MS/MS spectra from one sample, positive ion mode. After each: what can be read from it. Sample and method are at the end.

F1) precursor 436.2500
81.0701   243 "C6H9+", 93.0699   187 "C7H9+", 95.0856   493 "C7H11+", 107.0856   195 "C8H11+", 109.1014   152 "C8H13+", 121.1013   229 "C9H13+", 123.0805   153 "C8H11O+", 125.0962   200 "C8H13O+", 173.1326   337 "C13H17+", 245.1380   205, 271.2056   284 "C19H27O+", 279.2102   235 "C21H27+", 297.2209   999 "C21H29O+", 298.2242   235, 401.2153   182 "C24H33O3S+ (H2O + NH3 lost)", 418.2420   375 "C24H36NO3S+ (H2O lost)", 419.2357   158, 436.2494   171 "precursor"
What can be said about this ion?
Likely formula C24H37NO4S ([M+H]+, ion C24H38NO4S+). Likely class: Steroids and steroid derivatives. RT = 2.7 min

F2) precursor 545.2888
76.0396   375 "C2H6NO2+", 81.0701   112 "C6H9+", 89.0598   210 "C4H9O2+", 95.0855   125 "C7H11+", 99.0442   158 "C5H7O2+", 107.0856   167 "C8H11+", 109.0648   111 "C7H9O+", 121.1013   110 "C9H13+", 125.0962   168 "C8H13O+", 133.0862   125 "C6H13O3+", 133.1012   109 "C10H13+", 145.1013   109 "C11H13+", 159.1169   138 "C12H15+", 309.2568   258 "C23H33+", 337.2526   239, 355.2637   287 "C24H35O2+", 430.2955   999, 431.2988   296
Which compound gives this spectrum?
Likely formula C26H41NO8S ([M+NH4]+, ion C26H45N2O8S+). RT = 2.8 min

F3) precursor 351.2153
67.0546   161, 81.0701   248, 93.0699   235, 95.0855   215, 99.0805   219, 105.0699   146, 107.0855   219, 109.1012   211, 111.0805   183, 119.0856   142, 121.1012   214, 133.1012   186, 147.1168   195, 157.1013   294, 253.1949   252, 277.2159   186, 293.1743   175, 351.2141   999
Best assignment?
Unassigned. RT = 2.8 min

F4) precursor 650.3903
81.0701   26, 84.0446   226 "C4H6NO+", 95.0857   28, 107.0855   32, 109.1014   26, 125.0959   22, 126.0230   30, 126.0550   942 "C6H8NO2+", 127.0585   56, 138.0550   358 "C7H8NO2+", 139.0583   23, 144.0656   76 "C6H10NO3+", 168.0657   133 "C8H10NO3+", 173.0959   25, 186.0761   129 "C8H12NO4+", 199.1118   28, 204.0868   999 "C8H14NO5+", 205.0903   82
Annotation?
Ion formula C35H56NO10+; adduct and structure open. RT = 3.0 min

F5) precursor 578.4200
81.0701   110 "C6H9+", 84.0810   999 "C5H10N+", 95.0856   114 "C7H11+", 107.0856   119 "C8H11+", 125.0963   108 "C8H13O+", 126.0220   387, 130.0863   613 "C6H12NO2+", 135.1168   115 "C10H15+", 141.1022   793 "C7H13N2O+", 147.1128   784 "C6H15N2O2+", 148.0605   109 "C5H10NO4+", 204.1344   717 "C8H18N3O3+", 321.2575   133, 339.2682   124 "C24H35O+", 464.2817   172, 542.3942   128 "C32H52N3O4+ (2 H2O lost)", 560.4062   193 "C32H54N3O5+ (H2O lost)", 578.4172   487 "precursor"
Annotation?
Likely formula C32H55N3O6 ([M+H]+, ion C32H56N3O6+). Likely class: Steroids and steroid derivatives. RT = 3.0 min.
Possible structures for C32H55N3O6 [M+H]+ (probability): 0.10 CC(CCC(=O)NCC(=O)O)C1CCC2C3C(O)CC4CC(NC(CCCCN)C(=O)O)CCC4(C)C3CCC12C | 0.06 CC(CCC(=O)NCC(=O)O)C1CCC2C3C(O)CC4CC(NCCCCC(N)C(=O)O)CCC4(C)C3CCC12C | 0.03 CC(CCC(=O)NCC(=O)NC(CCCCN)C(=O)O)C1CCC2C3CC(O)C4CC(O)CCC4(C)C3CCC12C (in silico) | 0.81 other

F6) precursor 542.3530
81.0701   155 "C6H9+", 88.0395   999 "C3H6NO2+", 93.0700   132 "C7H9+", 95.0856   236 "C7H11+", 107.0856   184 "C8H11+", 109.1013   128 "C8H13+", 121.1013   164 "C9H13+", 125.0963   149 "C8H13O+", 133.1014   138 "C10H13+", 135.1169   129 "C10H15+", 138.0221   311 "C3H8NO3S+", 147.1170   138 "C11H15+", 159.1171   118 "C12H15+", 201.1637   132 "C15H21+", 401.2877   311, 464.2832   117 "C26H42NO4S+ (C3H10O2 lost)", 506.3290   131 "C29H48NO4S+ (2 H2O lost)", 524.3412   161 "C29H50NO5S+ (H2O lost)"
What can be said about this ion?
Likely formula C29H51NO6S ([M+H]+, ion C29H52NO6S+). Likely class: Steroids and steroid derivatives. RT = 3.0 min

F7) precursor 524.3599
81.0702   184 "C6H9+", 93.0700   110 "C7H9+", 95.0857   224 "C7H11+", 107.0857   174 "C8H11+", 109.1014   244 "C8H13+", 119.0856   115 "C9H11+", 121.1014   124 "C9H13+", 125.0962   118 "C8H13O+", 126.0551   431 "C6H8NO2+", 133.1013   128 "C10H13+", 135.1168   254 "C10H15+", 138.0551   826 "C7H8NO2+", 144.0658   141 "C6H10NO3+", 149.1327   112 "C11H17+", 168.0658   359 "C8H10NO3+", 186.0763   391 "C8H12NO4+", 204.0870   999 "C8H14NO5+", 285.2573   132 "C21H33+"
Identity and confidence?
Likely formula C29H49NO7 ([M+H]+, ion C29H50NO7+). RT = 3.1 min.
Possible structures for C29H49NO7 [M+H]+ (probability): 0.08 CC(=O)NC1C(OC(C)C2CCC3C4CCC5CC(O)CCC5(C)C4CCC23C)OC(CO)C(O)C1O (in silico) | 0.08 CC(=O)NC1C(OC2CCC3(C)C(CCC4C3CCC3(C)C(C(C)O)CCC43)C2)OC(CO)C(O)C1O (in silico) | 0.84 other

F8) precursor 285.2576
81.0701   306 "C6H9+", 93.0700   111 "C7H9+", 95.0856   387 "C7H11+", 97.1013   110 "C7H13+", 107.0492   126, 107.0856   190 "C8H11+", 109.1013   283 "C8H13+", 121.1013   198 "C9H13+", 123.1169   145 "C9H15+", 135.1169   543 "C10H15+", 147.1169   186 "C11H15+", 149.1326   366 "C11H17+", 161.1326   255 "C12H17+", 163.1483   126 "C12H19+", 175.1483   309 "C13H19+", 189.1638   259 "C14H21+ (C7H12 lost)", 203.1796   305 "C15H23+ (C6H10 lost)", 285.2574   999 "precursor"
Identity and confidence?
Ion formula C21H33+; adduct and structure open. RT = 3.1 min.
Possible structures (probability): 0.46 pregnanediol, CC(O)C1CCC2C3CCC4CC(O)CCC4(C)C3CCC12C as [M+H-2H2O]+ | 0.04 5alpha-pregnene-3beta-ol, C=CC1CCC2C3CCC4CC(O)CCC4(C)C3CCC12C as [M+H-H2O]+ | 0.50 other

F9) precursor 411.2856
81.0702   344 "C6H9+", 85.0650   352 "C5H9O+", 93.0701   262 "C7H9+", 95.0857   300 "C7H11+", 99.0442   354 "C5H7O2+", 101.0599   311 "C5H9O2+", 107.0857   301 "C8H11+", 109.1014   244 "C8H13+", 121.1013   326 "C9H13+", 125.0963   311 "C8H13O+", 127.1119   239 "C8H15O+", 145.1013   239 "C11H13+", 149.0601   263 "C9H9O2+", 159.1169   259 "C12H15+", 167.1069   403 "C10H15O2+", 209.1168   248 "C12H17O3+", 253.1952   999 "C19H25+", 411.2900   273 "precursor"
What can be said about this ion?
Formula C22H38N2O5 ([M+H]+), rings plus double bonds: 5. No structure assigned. RT = 3.2 min

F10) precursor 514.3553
76.0396   229, 81.0701   86 "C6H9+", 85.0650   64 "C5H9O+", 89.0599   511 "C4H9O2+", 93.0700   59 "C7H9+", 95.0856   87 "C7H11+", 99.0441   103 "C5H7O2+", 107.0856   79 "C8H11+", 109.1013   69 "C8H13+", 133.0860   369 "C6H13O3+", 135.1169   126 "C10H15+", 141.0183   81 "C6H5O4+", 177.1122   83 "C8H17O4+", 197.1538   999 "C12H21O2+", 198.1570   130, 285.2573   99, 323.2732   64, 416.3162   95
What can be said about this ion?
Ion formula C24H52NO10+; adduct and structure open. RT = 3.2 min

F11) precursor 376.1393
81.0702   148 "C6H9+", 93.0701   99 "C7H9+", 95.0857   153 "C7H11+", 99.0806   93 "C6H11O+", 105.0336   131 "C7H5O+", 107.0858   117 "C8H11+", 109.1014   121 "C8H13+", 121.1013   90 "C9H13+", 125.0962   151 "C8H13O+", 133.1014   95 "C10H13+", 141.0911   269 "C8H13O2+", 147.1170   97 "C11H15+", 149.0600   999 "C9H9O2+", 150.0634   102, 189.1123   112 "C9H17O4+", 193.0497   92 "C10H9O4+", 277.2161   169, 339.2688   99
Best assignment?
Likely formula C19H18O7 ([M+NH4]+, ion C19H22NO7+). Likely class: Benzene and substituted derivatives. RT = 3.3 min

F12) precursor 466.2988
81.0701   172 "C6H9+", 95.0856   185 "C7H11+", 107.0857   157 "C8H11+", 109.1014   135 "C8H13+", 121.1013   147 "C9H13+", 126.0221   999 "C2H8NO3S+", 133.1013   97 "C10H13+", 135.1169   189 "C10H15+", 147.1170   114 "C11H15+", 149.1326   162 "C11H17+", 161.1328   113 "C12H17+", 177.1275   98 "C12H17O+", 201.1640   108 "C15H21+", 323.2733   140 "C24H35+", 339.2687   102 "C24H35O+", 341.2841   172 "C24H37O+", 414.3007   580 "C26H40NO3+ (H4OS lost)", 466.2997   319 "precursor"
Which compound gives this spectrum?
Level 4: C26H44NO4S+. RT = 3.4 min

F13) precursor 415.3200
81.0702   376 "C6H9+", 89.0599   999, 93.0700   351 "C7H9+", 95.0857   369 "C7H11+", 97.1014   273 "C7H13+", 99.0442   276 "C5H7O2+", 107.0857   364 "C8H11+", 109.1014   331 "C8H13+", 119.0856   241 "C9H11+", 121.1013   291 "C9H13+", 125.0963   358 "C8H13O+", 133.0861   557, 133.1014   294 "C10H13+", 159.1171   299 "C12H15+", 163.0756   378 "C10H11O2+", 209.1175   593 "C12H17O3+", 397.3105   436 "C27H41O2+ (H2O lost)", 415.3158   309
Annotation?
Ion formula C27H43O3+; adduct and structure open. RT = 3.4 min

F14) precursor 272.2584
55.0548   54 "C4H7+", 56.0500   96 "C3H6N+", 57.0704   57 "C4H9+", 67.0547   77 "C5H7+", 69.0703   96 "C5H9+", 81.0701   112 "C6H9+", 83.0858   87 "C6H11+", 93.0700   66 "C7H9+", 95.0856   114 "C7H11+", 97.1013   57 "C7H13+", 109.1013   70 "C8H13+", 149.0599   133, 151.1119   64, 224.2376   162 "C15H30N+ (CH4O2 lost)", 236.2375   104 "C16H30N+ (2 H2O lost)", 237.1853   90, 254.2480   999 "C16H32NO+ (H2O lost)", 255.2512   199
What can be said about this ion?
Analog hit: SPB 17:1;O2 | [M+H]+ | delta -14.0157 | -CH2. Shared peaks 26, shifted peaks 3. That gives C16H33NO2 ([M+H]+). The scaffold is a hypothesis. RT = 3.5 min

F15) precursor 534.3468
81.0702   234 "C6H9+", 95.0856   292 "C7H11+", 107.0856   207 "C8H11+", 109.1013   254 "C8H13+", 119.0857   177 "C9H11+", 125.0962   169 "C8H13O+", 133.1014   183 "C10H13+", 145.1013   261 "C11H13+", 147.1171   176 "C11H15+", 159.1171   166 "C12H15+", 365.3205   215, 383.3313   860, 384.3348   290, 401.3419   719, 402.3454   215, 463.2881   999 "C27H43O4S+ (H9NO3 lost)", 464.2914   333, 481.2989   284 "C27H45O5S+ (2 H2O + NH3 lost)"
What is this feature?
Likely formula C27H48O7S ([M+NH4]+, ion C27H52NO7S+). RT = 3.5 min.
Possible structures for C27H48O7S [M+NH4]+ (probability): 0.13 CC(CCCC(C)C1CCC2C3C(O)CC4CC(O)CCC4(C)C3CC(O)C12C)COS(=O)(=O)O (in silico) | 0.87 other

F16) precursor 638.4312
81.0701   33, 84.0446   213 "C4H6NO+", 84.0810   31, 95.0857   30, 107.0855   23, 109.1013   24, 125.0964   20, 126.0550   899 "C6H8NO2+", 127.0584   51, 135.1168   25, 138.0550   240 "C7H8NO2+", 144.0656   45 "C6H10NO3+", 165.0912   25, 168.0656   100 "C8H10NO3+", 186.0761   98 "C8H12NO4+", 204.0868   999 "C8H14NO5+", 205.0902   74, 399.3252   23
Identity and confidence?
Ion formula C35H60NO9+; adduct and structure open. RT = 3.6 min

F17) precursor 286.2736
55.0548   49 "C4H7+", 56.0500   92 "C3H6N+", 57.0704   62 "C4H9+", 67.0547   75 "C5H7+", 69.0703   87 "C5H9+", 71.0859   71 "C5H11+", 81.0701   93 "C6H9+", 83.0858   75 "C6H11+", 93.0700   66 "C7H9+", 95.0856   110 "C7H11+", 97.1013   52 "C7H13+", 109.1013   64 "C8H13+", 141.0910   58 "C8H13O2+", 169.1225   94, 238.2532   149 "C16H32N+ (CH4O2 lost)", 250.2531   101 "C17H32N+ (2 H2O lost)", 268.2635   999 "C17H34NO+ (H2O lost)", 269.2668   214
Annotation?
Likely formula C17H35NO2 ([M+H]+, ion C17H36NO2+). Likely class: Organooxygen compounds. RT = 3.6 min

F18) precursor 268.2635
55.0548   142 "C4H7+", 57.0704   220 "C4H9+", 67.0546   211 "C5H7+", 69.0703   270 "C5H9+", 71.0860   292 "C5H11+", 81.0702   297 "C6H9+", 83.0858   238 "C6H11+", 93.0700   236 "C7H9+", 95.0856   395 "C7H11+", 99.0806   161 "C6H11O+", 107.0857   238 "C8H11+", 109.1013   236 "C8H13+", 121.1013   225 "C9H13+", 135.1169   169 "C10H15+", 141.0913   154, 238.2527   145 "C16H32N+ (CH2O lost)", 251.2017   151, 268.2635   999 "precursor"
Which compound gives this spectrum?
Ion formula C17H34NO+; adduct and structure open. RT = 3.6 min

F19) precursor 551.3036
81.0702   133 "C6H9+", 95.0856   245 "C7H11+", 107.0857   162 "C8H11+", 109.1013   125 "C8H13+", 119.0856   162 "C9H11+", 121.1013   199 "C9H13+", 133.1013   108 "C10H13+", 135.1169   221 "C10H15+", 147.1169   88 "C11H15+", 149.0963   177 "C10H13O+", 161.1328   112 "C12H17+", 173.1326   334 "C13H17+", 175.1486   144 "C13H19+", 189.1639   309 "C14H21+", 217.1591   136 "C15H21O+", 235.1695   116 "C15H23O2+", 317.2116   96 "C20H29O3+", 551.3040   999 "precursor"
Identity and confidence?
Likely formula C30H46O7S ([M+H]+, ion C30H47O7S+). Likely class: Prenol lipids. RT = 3.7 min.
Possible structures for C30H46O7S [M+H]+ (probability): 0.19 CC1(C(=O)O)CCC2(C)CCC3(C)C(=CC(=O)C4C5(C)CCC(OS(=O)(=O)O)C(C)(C)C5CCC43C)C2C1 (in silico) | 0.81 other

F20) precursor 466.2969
67.0547   164 "C5H7+", 81.0702   324 "C6H9+", 83.0857   121 "C6H11+", 93.0700   156 "C7H9+", 95.0856   323 "C7H11+", 107.0856   224 "C8H11+", 109.1014   276 "C8H13+", 119.0857   133 "C9H11+", 121.1015   214 "C9H13+", 126.0221   999 "C2H8NO3S+", 135.1169   213 "C10H15+", 149.0600   394 "C9H9O2+", 149.1328   166 "C11H17+", 150.0633   188, 161.1326   116 "C12H17+", 323.2732   151 "C24H35+", 341.2842   161 "C24H37O+", 466.2986   337 "precursor"
Annotation?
Level 4: C26H44NO4S+. RT = 3.8 min

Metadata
Organism: Homo sapiens
Mass spectrometer: Q Exactive
Method: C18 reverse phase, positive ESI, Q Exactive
Material: feces
Time: day 1
Extract: ethanol-water (9:1)
Accession: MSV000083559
